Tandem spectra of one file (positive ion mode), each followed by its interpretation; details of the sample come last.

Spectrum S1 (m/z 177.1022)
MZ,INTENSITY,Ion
177.1022,100,C10H13N2O+ (precursor)
80.0502,11,C5H6N+ (piece *c1cccnc1)
136.0482,6,
98.0604,4,C5H8NO+ (piece *C1CCC(=O)N1C)
146.0600,2,C9H8NO+ (CH5N lost)
118.0653,1,C8H8N+ (C2H5NO lost)
159.9979,1,
149.0710,1,C8H9N2O+ (C2H4 lost)
Annotation: Best structure, with high confidence: cotinine, CN1C(=O)CCC1c1cccnc1 (C10H12N2O, [M+H]+). Class: Pyridines and derivatives. It comes off at 0.2 min.
Ranked candidates for C10H12N2O [M+H]+: cotinine, CN1C(=O)CCC1c1cccnc1 (0.94); something else (0.06)

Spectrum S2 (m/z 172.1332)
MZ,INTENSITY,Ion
154.1227,100,C9H16NO+ (H2O lost)
172.1331,87,C9H18NO2+ (precursor)
137.0960,32,C9H13O+ (H2O + NH3 lost)
119.0855,7,C9H11+ (2 H2O + NH3 lost)
95.0860,5,C7H11+ (C2H7NO2 lost)
109.1011,4,C8H13+ (CH5NO2 lost)
131.0541,4,
84.0815,4,
103.0522,3,
72.0817,3,
Annotation: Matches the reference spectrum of gabapentin. Formula C9H17NO2, ion [M+H]+, structure NCC1(CC(=O)O)CCCCC1. Belongs to Carboxylic acids and derivatives. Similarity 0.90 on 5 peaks. It comes off at 0.2 min.

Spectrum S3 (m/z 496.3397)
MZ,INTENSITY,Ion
104.1076,100,C5H14NO+
184.0734,96,C5H15NO4P+
278.0828,39,
66.0981,29,
Annotation: The ion is C24H51NO7P+. Class: Glycerophospholipids. It comes off at 1.4 min.

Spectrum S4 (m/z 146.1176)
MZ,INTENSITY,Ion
128.1072,100,C7H14NO+ (H2O lost)
146.1177,44,C7H16NO2+ (precursor)
110.0969,22,C7H12N+ (2 H2O lost)
116.1075,21,C6H14NO+ (CH2O lost)
58.0660,21,C3H8N+ (C4H8O2 lost)
104.1074,21,
100.1125,19,C6H14N+ (CH2O2 lost)
86.0968,14,
98.0966,12,C6H12N+ (CH4O2 lost)
92.0959,12,
Annotation: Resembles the [M+H]+ spectrum of a known compound (CCCNC(C(=O)O)C(C)O, m/z 162.1125); the precursor differs by -O. Likely C7H15NO2, observed as [M+H]+. Treat the relationship as a lead only. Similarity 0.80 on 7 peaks. It comes off at 1.4 min.

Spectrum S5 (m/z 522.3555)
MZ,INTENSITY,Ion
184.0734,100,C5H15NO4P+
104.1074,43,C5H14NO+
129.9134,41,
299.0646,37,
81.0286,35,
74.0738,25,
Annotation: LPC 18:1, C26H52NO7P, [M+H]+; lysophosphatidylcholine by its class-specific fragments. It comes off at 1.5 min.

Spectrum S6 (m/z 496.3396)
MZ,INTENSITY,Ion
184.0733,100,C5H15NO4P+
104.1076,68,C5H14NO+
355.0702,18,
179.1682,18,
260.8968,17,
216.8831,16,
Annotation: The ion is C24H51NO7P+. Class: Glycerophospholipids. It comes off at 1.8 min.

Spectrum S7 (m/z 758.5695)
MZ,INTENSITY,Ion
184.0736,100,C5H15NO4P+
684.4310,40,
95.0877,28,
81.9092,26,
Annotation: C42H81NO8P+; most likely C42H80NO8P as [M+H]+. No structure assigned. Class: Glycerophospholipids. It comes off at 3.0 min.

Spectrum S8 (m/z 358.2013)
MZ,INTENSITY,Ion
191.1067,100,C12H15O2+ (C9H13NO2 lost)
161.0958,18,C11H13O+ (C10H15NO3 lost)
300.0623,12,
135.0805,11,C9H11O+
358.2019,6,C21H28NO4+ (precursor)
173.0976,5,C12H13O+ (C9H15NO3 lost)
299.0576,4,
264.1352,4,
267.9708,3,
65.9455,3,
Annotation: The ion is C21H28NO4+. This ion alone may not settle the call. It comes off at 3.6 min.

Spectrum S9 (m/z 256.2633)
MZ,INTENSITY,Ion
256.2631,100,C16H34NO+ (precursor)
88.0763,9,C4H10NO+ (C12H24 lost)
116.1074,3,C6H14NO+ (C10H20 lost)
209.0103,3,
102.0917,2,C5H12NO+ (C11H22 lost)
222.0266,2,
236.9765,2,
Annotation: C16H34NO+; most likely C16H33NO as [M+H]+. No structure assigned. Class: Fatty Acyls. It comes off at 3.8 min.
Ranked candidates for C16H33NO [M+H]+: Palmitamide, CCCCCCCCCCCCCCCC(N)=O (0.10); N-ethyltetradecanamide, CCCCCCCCCCCCCC(=O)NCC (0.05); N-methylpentadecanamide, CCCCCCCCCCCCCCC(=O)NC (0.05); something else (0.80)

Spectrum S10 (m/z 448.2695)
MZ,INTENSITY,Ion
209.1173,100,C12H17O3+
135.0809,73,C9H11O+
404.3394,48,
136.9049,48,
339.0155,44,
Annotation: The ion is C25H38NO6+. It comes off at 4.6 min.
Ranked candidates for C25H34O6 [M+NH4]+: CCCCOCC(=O)COc1ccc(C(C)(C)c2ccc(OCC(O)CO)cc2)cc1 (0.28); something else (0.72)

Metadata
Organism or sample type: Homo sapiens
MS platform: Thermo Scientific Q Exactive Orbitrap
Study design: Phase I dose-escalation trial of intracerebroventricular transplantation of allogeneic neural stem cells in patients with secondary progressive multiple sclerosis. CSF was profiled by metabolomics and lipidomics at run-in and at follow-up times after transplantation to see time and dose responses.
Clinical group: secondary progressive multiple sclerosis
Material: cerebrospinal fluid
Time: 1 month after transplantation
Treatment: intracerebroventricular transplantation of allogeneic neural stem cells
Method: lipidomics positive mode
Data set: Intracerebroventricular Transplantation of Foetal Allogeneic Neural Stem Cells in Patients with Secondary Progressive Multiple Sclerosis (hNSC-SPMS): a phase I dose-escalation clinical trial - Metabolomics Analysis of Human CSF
